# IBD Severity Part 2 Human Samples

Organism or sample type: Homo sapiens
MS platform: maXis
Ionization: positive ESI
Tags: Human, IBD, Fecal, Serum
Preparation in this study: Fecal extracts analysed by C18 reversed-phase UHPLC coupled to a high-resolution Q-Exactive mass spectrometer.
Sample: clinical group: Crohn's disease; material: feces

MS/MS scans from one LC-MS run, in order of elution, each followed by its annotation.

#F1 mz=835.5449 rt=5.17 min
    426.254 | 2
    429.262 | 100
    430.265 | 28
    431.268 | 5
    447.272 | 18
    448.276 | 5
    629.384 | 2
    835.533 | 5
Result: Composition C48H76NaO10+; not identified further. Likely class: Steroids and steroid derivatives. Estimated probability 0.97.
Candidates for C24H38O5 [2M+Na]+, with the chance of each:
- 7-Ketodeoxycholic acid, CC(CCC(=O)O)C1CCC2C3C(=O)CC4CC(O)CCC4(C)C3CC(O)C12C (0.30)
- not listed (0.70)

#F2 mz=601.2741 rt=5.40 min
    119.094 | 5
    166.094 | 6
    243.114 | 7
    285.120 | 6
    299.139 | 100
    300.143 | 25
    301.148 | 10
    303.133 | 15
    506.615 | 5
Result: Likely formula C33H36N4O7 ([M+H]+, ion C33H37N4O7+). Likely class: Tetrapyrroles and derivatives. Estimated probability 0.94.

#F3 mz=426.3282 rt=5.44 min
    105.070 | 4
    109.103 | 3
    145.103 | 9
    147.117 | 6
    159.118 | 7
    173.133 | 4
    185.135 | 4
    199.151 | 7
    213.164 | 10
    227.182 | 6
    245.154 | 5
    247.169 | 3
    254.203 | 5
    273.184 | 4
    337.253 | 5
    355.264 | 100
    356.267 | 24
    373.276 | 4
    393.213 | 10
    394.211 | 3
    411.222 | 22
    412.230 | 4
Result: cholic acid, CC(CCC(=O)O)C1CCC2C3C(O)CC4CC(O)CCC4(C)C3CC(O)C12C or a close isomer (C24H40O5, [M+NH4]+). Likely class: Steroids and steroid derivatives. Estimated probability 0.99.
Annotated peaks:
- 147.117 C11H15+
- 159.118 C12H15+
- 173.133 C13H17+
- 213.164 C16H21+
- 337.253 C24H33O+
- 355.264 C24H35O2+
Candidates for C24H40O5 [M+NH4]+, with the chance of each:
- cholic acid, CC(CCC(=O)O)C1CCC2C3C(O)CC4CC(O)CCC4(C)C3CC(O)C12C (0.28)
- CC(CCC(=O)O)C1C(O)CC2C3C(O)CC4CCCCC4(C)C3CC(O)C21C (0.07)
- CC(CCC(=O)O)C1CC(O)C2C3CCC4CC(O)CCC4(C)C3C(O)CC12C (0.07)
- 1,3,12-Trihydroxycholan-24-oic acid, CC(CCC(=O)O)C1CCC2C3CCC4CC(O)CC(O)C4(C)C3CC(O)C12C (0.06)
- avicholic acid, CC(CCC(=O)O)C1C(O)CC2C3C(O)CC4CC(O)CCC4(C)C3CCC21C (0.06)
- not listed (0.46)

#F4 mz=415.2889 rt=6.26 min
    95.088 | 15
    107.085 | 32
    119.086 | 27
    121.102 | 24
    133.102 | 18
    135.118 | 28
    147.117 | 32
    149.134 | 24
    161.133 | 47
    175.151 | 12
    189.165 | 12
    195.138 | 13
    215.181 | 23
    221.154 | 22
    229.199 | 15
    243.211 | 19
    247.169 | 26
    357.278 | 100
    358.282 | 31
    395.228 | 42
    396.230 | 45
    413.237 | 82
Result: Composition C26H39O4+; not identified further. Possibly formed in the source. Estimated probability 0.97.
Annotated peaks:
- 107.085 C8H11+
- 119.086 C9H11+
- 121.102 C9H13+
- 147.117 C11H15+
- 161.133 C12H17+
- 189.165 C14H21+
- 195.138 C12H19O2+
- 215.181 C16H23+
- 221.154 C14H21O2+
- 243.211 C18H27+
- 247.169 C16H23O2+
- 357.278 C24H37O2+

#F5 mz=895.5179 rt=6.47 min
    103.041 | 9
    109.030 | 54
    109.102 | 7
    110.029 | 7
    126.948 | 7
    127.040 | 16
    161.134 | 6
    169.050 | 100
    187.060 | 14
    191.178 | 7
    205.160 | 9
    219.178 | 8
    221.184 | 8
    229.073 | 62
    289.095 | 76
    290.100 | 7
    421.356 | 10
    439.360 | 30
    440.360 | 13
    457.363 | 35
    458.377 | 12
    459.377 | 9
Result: Composition C47H75O16+; not identified further. Likely class: Prenol lipids. Estimated probability 0.94.
Annotated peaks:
- 109.030 C6H5O2+
- 109.102 C8H13+
- 127.040 C6H7O3+
- 169.050 C8H9O4+
- 187.060 C8H11O5+
- 191.178 C14H23+
- 205.160 C14H21O+
- 439.360 C30H47O2+
- 457.363 C30H49O3+
- 459.377 C30H51O3+

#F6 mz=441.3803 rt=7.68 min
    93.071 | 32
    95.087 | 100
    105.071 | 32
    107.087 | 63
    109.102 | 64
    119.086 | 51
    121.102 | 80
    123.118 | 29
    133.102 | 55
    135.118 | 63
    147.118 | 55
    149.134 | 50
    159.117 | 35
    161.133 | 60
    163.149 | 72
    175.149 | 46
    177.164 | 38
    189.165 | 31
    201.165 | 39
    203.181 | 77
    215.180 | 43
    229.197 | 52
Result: Composition C30H49O2+; not identified further. Likely class: Prenol lipids. Estimated probability 1.00.
Annotated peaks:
- 93.071 C7H9+
- 95.087 C7H11+
- 107.087 C8H11+
- 109.102 C8H13+
- 119.086 C9H11+
- 123.118 C9H15+
- 133.102 C10H13+
- 135.118 C10H15+
- 147.118 C11H15+
- 159.117 C12H15+
- 161.133 C12H17+
- 163.149 C12H19+
- 175.149 C13H19+
- 177.164 C13H21+
- 189.165 C14H21+
- 215.180 C16H23+

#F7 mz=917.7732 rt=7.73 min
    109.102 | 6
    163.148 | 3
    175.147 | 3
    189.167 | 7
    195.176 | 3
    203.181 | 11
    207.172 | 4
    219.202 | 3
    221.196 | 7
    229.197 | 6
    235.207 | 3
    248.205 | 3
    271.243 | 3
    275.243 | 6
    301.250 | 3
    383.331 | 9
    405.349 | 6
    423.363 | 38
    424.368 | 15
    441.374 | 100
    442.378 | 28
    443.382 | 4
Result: Composition C60H101O6+; not identified further. Estimated probability 0.95.
Annotated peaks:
- 109.102 C8H13+
- 207.172 C14H23O+
- 383.331 C27H43O+
- 405.349 C30H45+
- 423.363 C30H47O+
- 441.374 C30H49O2+
Candidates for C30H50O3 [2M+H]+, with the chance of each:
- soyasapogenol B, CC1(C)CC(O)C2(C)CCC3(C)C(=CCC4C5(C)CCC(O)C(C)(CO)C5CCC43C)C2C1 (0.30)
- Inonotsutriol A, CC(C)(O)C1CCC(C2CCC3(C)C4=C(CCC23C)C2(C)CCC(O)C(C)(C)C2CC4)C1O (0.03)
- CC(C)(O)C1CCC2(C)C1C(O)CC1(C)C2CCC2C3(C)CCCC(C)(C)C3C(=O)CC21C (0.03)
- not listed (0.64)
